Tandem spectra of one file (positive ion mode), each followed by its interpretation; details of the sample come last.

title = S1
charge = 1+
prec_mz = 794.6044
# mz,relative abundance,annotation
57.0706,410,C4H9+
60.0815,617,C3H10N+
67.0548,396,
71.0735,388,
81.0703,362,
86.0968,3440,C5H12N+
124.9998,2109,C2H6O4P+
146.9818,387,
184.0732,10000,C5H15NO4P+
185.0768,526,
Assignment: [M+H]+ of PC O-38:5, C46H84NO7P. It comes off at 4.4 min.

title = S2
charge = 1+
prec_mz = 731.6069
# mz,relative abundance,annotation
57.0706,519,C4H9+
60.0815,552,C3H10N+
69.0704,514,C5H9+
81.0704,383,
86.0968,2668,C5H12N+
124.9998,1803,C2H6O4P+
184.0732,10000,C5H15NO4P+
185.0768,403,
339.2887,1302,C21H39O3+
589.5547,435,
Assignment: Lipid: SM 36:1;O2 (C41H83N2O6P, [M+H]+). Only the total of carbons and double bonds is known. It comes off at 4.4 min.

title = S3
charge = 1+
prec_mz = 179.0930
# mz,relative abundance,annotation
88.0220,1158,
91.0545,1085,
95.0608,2664,C5H7N2+
97.0400,1266,C4H5N2O+
110.0716,1499,C5H8N3+
119.0491,1322,
136.0868,2014,C7H10N3+
137.0822,10000,C6H9N4+
138.1026,1033,
179.0927,3506,C8H11N4O+ precursor
Assignment: Ion formula C8H11N4O+; adduct and structure open. It comes off at 4.4 min.

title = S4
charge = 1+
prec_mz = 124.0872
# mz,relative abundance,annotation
54.0345,188,C3H4N+
56.0501,205,C3H6N+
80.0499,400,C5H6N+
81.0453,370,C4H5N2+
82.0531,334,
83.0608,1310,C4H7N2+
84.0447,202,
107.0606,450,C6H7N2+
122.0715,456,
124.0870,10000,C6H10N3+ precursor
Assignment: Ion formula C6H10N3+; adduct and structure open. It comes off at 4.4 min.

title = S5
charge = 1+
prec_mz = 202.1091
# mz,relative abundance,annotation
85.0287,1624,
93.0449,1957,C5H5N2+
119.0607,859,C7H7N2+
120.0560,3303,C6H6N3+
122.0713,1545,C6H8N3+
134.0715,1656,C7H8N3+
161.0821,10000,C8H9N4+
179.0920,922,
200.2373,1903,
202.1088,3760,C10H12N5+ precursor
Assignment: Ion formula C10H12N5+; adduct and structure open. It comes off at 4.4 min.

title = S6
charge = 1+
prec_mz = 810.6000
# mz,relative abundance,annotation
60.0815,577,C3H10N+
71.0735,411,
86.0968,3347,C5H12N+
98.9845,343,
124.9999,2119,C2H6O4P+
146.9817,536,
184.0733,10000,C5H15NO4P+
185.0767,400,
Assignment: Ion C46H85NO8P+, likely [M+H]+ of C46H84NO8P; structure open. Likely class: Glycerophospholipids. It comes off at 4.4 min.

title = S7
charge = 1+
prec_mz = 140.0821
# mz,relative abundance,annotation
56.0502,1687,C3H6N+
57.0454,1366,C2H5N2+
58.0294,2607,C2H4NO+
70.0657,1427,C4H8N+
98.0716,10000,C4H8N3+
99.0556,2482,C4H7N2O+
116.9720,1337,
122.0713,4382,C6H8N3+
138.1024,1531,
140.0818,5137,C6H10N3O+ precursor
Assignment: Ion C6H10N3O+, likely [M+H]+ of C6H9N3O; structure open. It comes off at 4.4 min.

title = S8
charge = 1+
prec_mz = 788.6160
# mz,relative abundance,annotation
60.0814,602,C3H10N+
71.0735,320,
86.0968,3074,C5H12N+
98.9844,372,
124.9999,2356,C2H6O4P+
184.0732,10000,C5H15NO4P+
185.0768,625,
Assignment: [M+H]+ of PC 36:1, C44H86NO8P (rule-based lipid annotation). It comes off at 4.4 min.

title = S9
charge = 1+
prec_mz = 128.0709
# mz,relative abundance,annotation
59.0610,3777,
70.0657,4915,C4H8N+
82.0656,10000,C5H8N+
83.0607,1978,
84.0449,8999,C4H6NO+
84.0812,4963,C5H10N+
85.0765,2656,
111.0918,6519,
126.1025,2808,
128.0707,4561,C6H10NO2+ precursor
Assignment: Ion formula C6H10NO2+; adduct and structure open. It comes off at 4.3 min.

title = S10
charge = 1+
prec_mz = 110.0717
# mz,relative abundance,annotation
68.0501,1010,C4H6N+
69.0453,1326,C3H5N2+
70.0658,995,C4H8N+
82.0656,219,
83.0607,481,C4H7N2+
88.0046,673,
89.0022,200,
93.0449,276,C5H5N2+
108.0811,229,
110.0715,10000,C5H8N3+ precursor
Assignment: Ion formula C5H8N3+; adduct and structure open. It comes off at 4.4 min.

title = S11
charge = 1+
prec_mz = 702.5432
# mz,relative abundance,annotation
55.0550,1926,C4H7+
69.0705,2485,C5H9+
81.0703,1709,C6H9+
86.0968,2891,C5H12N+
95.0859,1771,C7H11+
124.9998,1921,C2H6O4P+
184.0732,10000,C5H15NO4P+
339.2887,8369,C21H39O3+
340.2925,1742,
364.2605,2328,C18H39NO4P+
Assignment: Ion formula C39H77NO7P+; adduct and structure open. It comes off at 4.3 min.

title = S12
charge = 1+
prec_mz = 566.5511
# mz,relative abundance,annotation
57.0705,979,C4H9+
67.0549,550,C5H7+
69.0705,524,C5H9+
71.0859,573,C5H11+
82.0656,2208,C5H8N+
252.2683,823,C17H34N+
264.2679,10000,
265.2714,1935,
282.2781,1151,
548.5397,1008,C36H70NO2+
Assignment: Fragments are those of a ceramide. Mass fits Cer 18:1;O2/18:0, C36H71NO3, as [M+H]+. Double-bond positions are not determined. It comes off at 4.3 min.

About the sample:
Species: Mus musculus
Mass spectrometer: Q Exactive Plus
Study design: Large intestine tissue from mice infected with Trypanosoma cruzi (acute stage) or uninfected was profiled by untargeted metabolomics. Infected mice were treated for 10 days with carnitine, benznidazole or vehicle to see how treatment changes the gut metabolome.
Run details: health: acute Chagas disease (T. cruzi infected); intestine segment position: C; treatment: carnitine; material: large intestine tissue; time: 10 days of treatment
Project: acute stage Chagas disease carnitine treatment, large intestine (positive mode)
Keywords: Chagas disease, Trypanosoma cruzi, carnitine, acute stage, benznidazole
